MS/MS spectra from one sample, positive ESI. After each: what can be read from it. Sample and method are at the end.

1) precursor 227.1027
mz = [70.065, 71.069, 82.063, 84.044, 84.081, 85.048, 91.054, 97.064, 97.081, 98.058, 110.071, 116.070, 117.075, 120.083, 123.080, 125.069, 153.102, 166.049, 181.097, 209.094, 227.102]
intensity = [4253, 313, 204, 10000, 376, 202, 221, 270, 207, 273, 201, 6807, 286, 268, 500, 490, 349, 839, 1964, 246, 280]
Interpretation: Level 2: PyroGlu-Pro | C10H14N2O4 | [M+H]+ | O=C1CCC(C(=O)N2CCCC2C(=O)O)N1. Belongs to Organic acids and derivatives > Carboxylic acids and derivatives. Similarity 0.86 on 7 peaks. RT 33 s.
Peaks: 70.065: C4H8N+ pyrrolinium (proline/pyrrolidine immonium) | 84.044: C4H6NO+ (piece *C1CCC(=O)N1) | 84.081: C5H10N+ | 116.070: C5H10NO2+ | 181.097: C9H13N2O2+ | 227.102: C10H15N2O4+ (precursor)

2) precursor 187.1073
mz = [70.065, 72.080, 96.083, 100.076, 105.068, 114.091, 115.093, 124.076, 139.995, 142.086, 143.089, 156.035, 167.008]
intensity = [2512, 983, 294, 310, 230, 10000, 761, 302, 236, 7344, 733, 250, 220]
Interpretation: Likely formula C8H14N2O3 ([M+H]+, ion C8H15N2O3+). Likely class: Carboxylic acids and derivatives. Confidence 0.94. RT 36 s.
Peaks: 70.065: C4H8N+ | 72.080: C4H10N+ | 114.091: C6H12NO+ | 142.086: C7H12NO2+

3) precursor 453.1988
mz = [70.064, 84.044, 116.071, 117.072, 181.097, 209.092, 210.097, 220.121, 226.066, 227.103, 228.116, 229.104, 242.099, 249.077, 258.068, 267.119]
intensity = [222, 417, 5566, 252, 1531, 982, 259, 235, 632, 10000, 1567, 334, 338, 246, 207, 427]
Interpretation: The ion is C20H29N4O8+. Confidence 0.93. RT 41 s.
Peaks: 84.044: C4H6NO+ | 116.071: C5H10NO2+ | 181.097: C9H13N2O2+ | 209.092: C10H13N2O3+ | 227.103: C10H15N2O4+ | 228.116: C6H18N3O6+

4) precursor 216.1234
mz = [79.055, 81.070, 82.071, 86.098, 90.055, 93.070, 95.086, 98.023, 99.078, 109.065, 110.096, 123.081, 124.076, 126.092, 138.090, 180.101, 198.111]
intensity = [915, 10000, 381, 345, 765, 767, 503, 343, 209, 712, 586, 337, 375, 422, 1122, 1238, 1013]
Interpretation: Likely formula C10H17NO4 ([M+H]+, ion C10H18NO4+). Confidence 0.96. RT 43 s.
Peaks: 79.055: C6H7+ | 81.070: C6H9+ | 90.055: C3H8NO2+ | 93.070: C7H9+ | 95.086: C7H11+ | 109.065: C7H9O+ | 110.096: C7H12N+ | 126.092: C7H12NO+ | 138.090: C8H12NO+ | 180.101: C10H14NO2+ | 198.111: C10H16NO3+

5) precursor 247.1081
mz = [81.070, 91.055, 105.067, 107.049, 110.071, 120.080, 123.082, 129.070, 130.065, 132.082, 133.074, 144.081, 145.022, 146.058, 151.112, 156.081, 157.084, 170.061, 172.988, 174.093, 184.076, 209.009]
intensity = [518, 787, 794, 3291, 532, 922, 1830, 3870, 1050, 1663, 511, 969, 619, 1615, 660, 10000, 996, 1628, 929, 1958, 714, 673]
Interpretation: Likely formula C13H14N2O3 ([M+H]+, ion C13H15N2O3+). Confidence 0.93. RT 94 s.
Peaks: 81.070: C6H9+ | 91.055: C7H7+ | 105.067: C3H9N2O2+ | 107.049: C7H7O+ | 120.080: C8H10N+ | 129.070: C10H9+ | 130.065: C9H8N+ | 133.074: C8H9N2+ | 144.081: C10H10N+ | 146.058: C9H8NO+ | 151.112: C10H15O+ | 156.081: C11H10N+ | 170.061: C11H8NO+ | 184.076: C12H10NO+
Ranked candidates for C13H14N2O3 [M+H]+: O=C(O)C1Cc2c([nH]c3ccccc23)C(CO)N1 38% | 3-(2-acetyl-1H-indol-3-yl)-2-aminopropanoic acid, CC(=O)c1[nH]c2ccccc2c1CC(N)C(=O)O 4% | 3-(3-acetylindol-3-yl)-2-aminopropanoic acid, CC(=O)C1(CC(N)C(=O)O)C=Nc2ccccc21 3% | other 55%

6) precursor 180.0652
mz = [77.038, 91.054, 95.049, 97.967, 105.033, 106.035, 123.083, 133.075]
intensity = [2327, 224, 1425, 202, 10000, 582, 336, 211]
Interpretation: The ion is C9H10NO3+. Likely class: Benzene and substituted derivatives. Confidence 1.00. RT 97 s.
Peaks: 77.038: C6H5+ | 95.049: C6H7O+ | 105.033: C7H5O+

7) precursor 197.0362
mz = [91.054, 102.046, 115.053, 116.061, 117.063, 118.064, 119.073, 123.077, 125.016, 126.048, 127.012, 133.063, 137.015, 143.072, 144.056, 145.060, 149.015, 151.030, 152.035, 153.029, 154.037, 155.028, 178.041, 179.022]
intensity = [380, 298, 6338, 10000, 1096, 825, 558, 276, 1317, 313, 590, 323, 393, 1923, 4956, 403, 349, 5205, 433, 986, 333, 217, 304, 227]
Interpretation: Likely formula C10H9ClO2 ([M+H]+, ion C10H10ClO2+). Confidence 0.98. RT 104 s.
Peaks: 115.053: C9H7+ | 125.016: C7H6Cl+ | 151.030: C9H8Cl+

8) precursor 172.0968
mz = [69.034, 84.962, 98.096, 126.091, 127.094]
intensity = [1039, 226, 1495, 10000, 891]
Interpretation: Likely formula C8H13NO3 ([M+H]+, ion C8H14NO3+). Likely class: Carboxylic acids and derivatives. Confidence 0.96. RT 115 s.
Peaks: 69.034: C4H5O+ | 98.096: C6H12N+ | 126.091: C7H12NO+

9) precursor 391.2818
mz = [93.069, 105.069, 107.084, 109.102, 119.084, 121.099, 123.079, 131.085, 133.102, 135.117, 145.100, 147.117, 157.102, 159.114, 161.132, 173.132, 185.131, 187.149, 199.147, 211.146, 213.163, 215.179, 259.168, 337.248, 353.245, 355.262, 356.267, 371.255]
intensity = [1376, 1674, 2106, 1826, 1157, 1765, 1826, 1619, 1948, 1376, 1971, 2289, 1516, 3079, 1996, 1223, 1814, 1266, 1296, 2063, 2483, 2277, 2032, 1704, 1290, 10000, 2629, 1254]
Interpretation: [M+H-H2O]+ of C24H40O5: cholic acid, CC(CCC(=O)O)C1CCC2C3C(O)CC4CC(O)CCC4(C)C3CC(O)C12C, or an isomer much like it. Confidence 0.94. RT 321 s.
Peaks: 93.069: C7H9+ | 105.069: C8H9+ | 107.084: C8H11+ | 109.102: C8H13+ | 119.084: C9H11+ | 121.099: C9H13+ | 131.085: C10H11+ | 133.102: C10H13+ | 135.117: C10H15+ | 145.100: C11H13+ | 147.117: C11H15+ | 157.102: C12H13+ | 161.132: C12H17+ | 173.132: C13H17+ | 185.131: C14H17+ | 187.149: C14H19+ | 199.147: C15H19+ | 211.146: C16H19+ | 213.163: C16H21+ | 215.179: C16H23+ | 259.168: C17H23O2+ | 355.262: C24H35O2+
Ranked candidates: 3alpha,12alpha-Dihydroxy-5beta-chol-8-en-24-oic Acid, CC(CCC(=O)O)C1CCC2C3=C(CC(O)C21C)C1(C)CCC(O)CC1CC3 as [M+H]+ 16% | cholic acid, CC(CCC(=O)O)C1CCC2C3C(O)CC4CC(O)CCC4(C)C3CC(O)C12C as [M+H-H2O]+ 10% | avicholic acid, CC(CCC(=O)O)C1C(O)CC2C3C(O)CC4CC(O)CCC4(C)C3CCC21C as [M+H-H2O]+ 3% | other 71%

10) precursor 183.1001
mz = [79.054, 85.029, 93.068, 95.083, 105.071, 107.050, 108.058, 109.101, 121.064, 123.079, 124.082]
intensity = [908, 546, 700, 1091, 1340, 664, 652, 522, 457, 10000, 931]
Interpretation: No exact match. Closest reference: Papyracillic acid A, C=C1C(C)C(C)(O)OC12OC(=O)C=C2OC ([M+H]+ 227.0914), shifted by -43.9898 (-CO2). That gives C10H14O3 ([M+H]+). The scaffold is a hypothesis. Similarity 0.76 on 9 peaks. RT 621 s.
Peaks: 79.054: C6H7+ | 85.029: C4H5O2+ | 93.068: C7H9+ | 105.071: C8H9+ | 107.050: C7H7O+ | 121.064: C8H9O+

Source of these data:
Organism or sample type: Homo sapiens
Instrument: maXis
Run details: material: feces (swab extract); extract: 90% ethanol, resuspended in 50% methanol; method: C18 RP-UHPLC, positive ESI, Bruker maXis Impact HD
Study: feeding study
Accession: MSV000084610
